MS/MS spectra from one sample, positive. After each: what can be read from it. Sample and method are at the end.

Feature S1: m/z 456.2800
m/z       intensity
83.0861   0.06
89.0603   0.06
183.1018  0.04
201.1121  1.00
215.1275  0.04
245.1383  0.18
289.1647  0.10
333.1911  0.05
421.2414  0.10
Ion C20H42NO10+, likely [M+NH4]+ of C20H38O10; structure open. Confidence 0.98. RT = 350 s.
Annotated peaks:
- m/z 245.1383 C12H21O5+
- m/z 215.1275 C11H19O4+
- m/z 201.1121 C10H17O4+
- m/z 183.1018 C10H15O3+
- m/z 89.0603 C4H9O2+
- m/z 83.0861 C6H11+
Possible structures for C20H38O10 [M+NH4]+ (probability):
- O=C(O)CCCCCCC(=O)OCCOCCOCCOCCOCCOCCO (in silico), p=18%
- other, p=82%

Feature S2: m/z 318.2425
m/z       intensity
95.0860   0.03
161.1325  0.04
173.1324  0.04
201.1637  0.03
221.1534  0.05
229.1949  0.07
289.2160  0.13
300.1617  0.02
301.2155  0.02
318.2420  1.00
The ion is C20H32NO2+. Confidence 0.99. RT = 325 s.
Annotated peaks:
- m/z 318.2420 C20H32NO2+ precursor
- m/z 289.2160 C19H29O2+ loss of CH3N
- m/z 229.1949 C17H25+ loss of C3H7NO2
- m/z 221.1534 C14H21O2+ loss of C6H11N
- m/z 201.1637 C15H21+ loss of C5H11NO2
- m/z 173.1324 C13H17+ loss of C7H15NO2
- m/z 161.1325 C12H17+ loss of C8H15NO2
- m/z 95.0860 C7H11+

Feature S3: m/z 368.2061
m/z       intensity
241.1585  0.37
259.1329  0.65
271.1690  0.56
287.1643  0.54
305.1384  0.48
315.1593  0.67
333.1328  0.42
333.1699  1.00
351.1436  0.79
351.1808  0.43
Ion C19H30NO6+, likely [M+NH4]+ of C19H26O6; structure open. Confidence 0.98. RT = 350 s.
Annotated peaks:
- m/z 351.1808 C19H27O6+ loss of NH3
- m/z 333.1699 C19H25O5+ loss of H2O + NH3
- m/z 315.1593 C19H23O4+ loss of 2 H2O + NH3
- m/z 305.1384 C17H21O5+ loss of C2H9NO
- m/z 287.1643 C18H23O3+ loss of CH7NO3
- m/z 271.1690 C18H23O2+ loss of CH7NO4
- m/z 259.1329 C16H19O3+ loss of C3H11NO3
- m/z 241.1585 C17H21O+ loss of C2H9NO5

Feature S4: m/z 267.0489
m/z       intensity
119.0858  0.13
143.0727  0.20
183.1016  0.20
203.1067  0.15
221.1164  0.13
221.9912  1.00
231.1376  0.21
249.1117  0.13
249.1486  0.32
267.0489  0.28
Ion C12H16BrN2+, likely [M+H]+ of C12H15BrN2; structure open. Class: Indoles and derivatives. Confidence 0.94. RT = 320 s.
Annotated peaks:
- m/z 267.0489 C12H16BrN2+ precursor
- m/z 221.9912 C10H9BrN+ loss of C2H7N
- m/z 143.0727 C10H9N+•
- m/z 119.0858 C9H11+ loss of C3H5BrN2

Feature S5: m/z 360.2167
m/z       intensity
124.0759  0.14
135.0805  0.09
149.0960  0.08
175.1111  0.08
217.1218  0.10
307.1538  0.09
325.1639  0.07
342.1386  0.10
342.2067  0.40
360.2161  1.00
The ion is C21H30NO4+. Confidence 0.96. RT = 337 s.
Annotated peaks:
- m/z 360.2161 C21H30NO4+ precursor
- m/z 342.2067 C21H28NO3+ loss of H2O
- m/z 217.1218 C14H17O2+ loss of C7H13NO2
- m/z 175.1111 C12H15O+ loss of C9H15NO3
- m/z 149.0960 C10H13O+
- m/z 135.0805 C9H11O+
- m/z 124.0759 C7H10NO+

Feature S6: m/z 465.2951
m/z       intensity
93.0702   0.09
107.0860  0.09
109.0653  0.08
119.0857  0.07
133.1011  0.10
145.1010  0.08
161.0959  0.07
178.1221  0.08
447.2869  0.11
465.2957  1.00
Ion formula probably C25H41N2O6+. Confidence 0.60. RT = 317 s.
Annotated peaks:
- m/z 465.2957 C25H41N2O6+ precursor
- m/z 447.2869 C25H39N2O5+ loss of H2O
- m/z 178.1221 C11H16NO+
- m/z 161.0959 C11H13O+
- m/z 145.1010 C11H13+
- m/z 119.0857 C9H11+
- m/z 109.0653 C7H9O+
- m/z 107.0860 C8H11+
- m/z 93.0702 C7H9+

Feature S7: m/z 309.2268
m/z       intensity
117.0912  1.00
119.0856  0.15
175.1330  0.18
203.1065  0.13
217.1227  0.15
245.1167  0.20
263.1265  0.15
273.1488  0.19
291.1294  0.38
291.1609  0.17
Ion C15H33O6+, likely [M+H]+ of C15H32O6; structure open. Confidence 0.97. RT = 325 s.
Annotated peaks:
- m/z 175.1330 C9H19O3+ loss of C6H14O3
- m/z 119.0856 C9H11+ loss of C6H22O6
- m/z 117.0912 C6H13O2+ loss of C9H20O4

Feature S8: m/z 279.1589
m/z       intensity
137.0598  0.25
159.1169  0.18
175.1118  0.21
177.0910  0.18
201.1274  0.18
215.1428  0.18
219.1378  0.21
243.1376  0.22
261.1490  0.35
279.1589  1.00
Ion C16H23O4+, likely [M+H]+ of C16H22O4; structure open. Confidence 0.72. RT = 350 s.
Annotated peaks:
- m/z 279.1589 C16H23O4+ precursor
- m/z 261.1490 C16H21O3+ loss of H2O
- m/z 243.1376 C16H19O2+ loss of 2 H2O
- m/z 219.1378 C14H19O2+ loss of C2H4O2
- m/z 215.1428 C15H19O+ loss of CH2O2 + H2O
- m/z 201.1274 C14H17O+ loss of C2H6O3
- m/z 177.0910 C11H13O2+ loss of C5H10O2
- m/z 175.1118 C12H15O+ loss of C4H8O3
- m/z 159.1169 C12H15+ loss of C4H8O4
- m/z 137.0598 C8H9O2+ loss of C8H14O2

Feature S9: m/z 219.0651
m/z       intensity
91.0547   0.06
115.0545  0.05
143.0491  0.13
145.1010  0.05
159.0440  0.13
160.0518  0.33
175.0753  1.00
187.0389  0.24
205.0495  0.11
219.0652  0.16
The ion is C12H11O4+. Confidence 1.00. RT = 349 s.
Annotated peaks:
- m/z 219.0652 C12H11O4+ precursor
- m/z 205.0495 C11H9O4+ loss of CH2
- m/z 187.0389 C11H7O3+ loss of CH4O
- m/z 175.0753 C11H11O2+ loss of CO2
- m/z 160.0518 C10H8O2+•
- m/z 159.0440 C10H7O2+ loss of C2H4O2
- m/z 143.0491 C10H7O+ loss of C2H4O3
- m/z 115.0545 C9H7+ loss of C3H4O4
- m/z 91.0547 C7H7+ loss of C5H4O4

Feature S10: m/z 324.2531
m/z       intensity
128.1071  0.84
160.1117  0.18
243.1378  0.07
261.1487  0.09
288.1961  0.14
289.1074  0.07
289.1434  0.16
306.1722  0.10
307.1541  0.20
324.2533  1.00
The ion is C19H34NO3+. Confidence 0.91. RT = 346 s.
Annotated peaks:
- m/z 324.2533 C19H34NO3+ precursor
- m/z 160.1117 C11H14N+ loss of C8H20O3

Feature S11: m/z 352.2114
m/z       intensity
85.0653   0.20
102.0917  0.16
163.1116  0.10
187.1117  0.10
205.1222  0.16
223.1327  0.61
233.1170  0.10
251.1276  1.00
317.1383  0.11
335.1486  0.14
The ion is C19H30NO5+. Confidence 1.00. RT = 326 s.
Annotated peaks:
- m/z 251.1276 C14H19O4+ loss of C5H11NO
- m/z 233.1170 C14H17O3+ loss of C5H13NO2
- m/z 223.1327 C13H19O3+ loss of C6H11NO2
- m/z 205.1222 C13H17O2+ loss of C6H13NO3
- m/z 187.1117 C13H15O+ loss of C6H15NO4
- m/z 163.1116 C11H15O+ loss of C8H15NO4
- m/z 85.0653 C5H9O+

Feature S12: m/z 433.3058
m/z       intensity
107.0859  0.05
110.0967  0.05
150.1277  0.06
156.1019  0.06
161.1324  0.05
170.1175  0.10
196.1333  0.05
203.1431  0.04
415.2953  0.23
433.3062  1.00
The ion is C25H41N2O4+. Confidence 0.99. RT = 346 s.
Annotated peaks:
- m/z 433.3062 C25H41N2O4+ precursor
- m/z 415.2953 C25H39N2O3+ loss of H2O
- m/z 203.1431 C14H19O+
- m/z 196.1333 C11H18NO2+
- m/z 170.1175 C9H16NO2+
- m/z 161.1324 C12H17+
- m/z 156.1019 C8H14NO2+
- m/z 150.1277 C10H16N+
- m/z 110.0967 C7H12N+
- m/z 107.0859 C8H11+

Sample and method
Source given for the study: environmental samples
Mass spectrometer: Q Exactive
Treatment: xenobiotic mix spike
Setting: coastal seawater pier
Time: 20 h
Material: seawater extracted on PPL resin
Dose: 10 ng
Storage ph: 7
Data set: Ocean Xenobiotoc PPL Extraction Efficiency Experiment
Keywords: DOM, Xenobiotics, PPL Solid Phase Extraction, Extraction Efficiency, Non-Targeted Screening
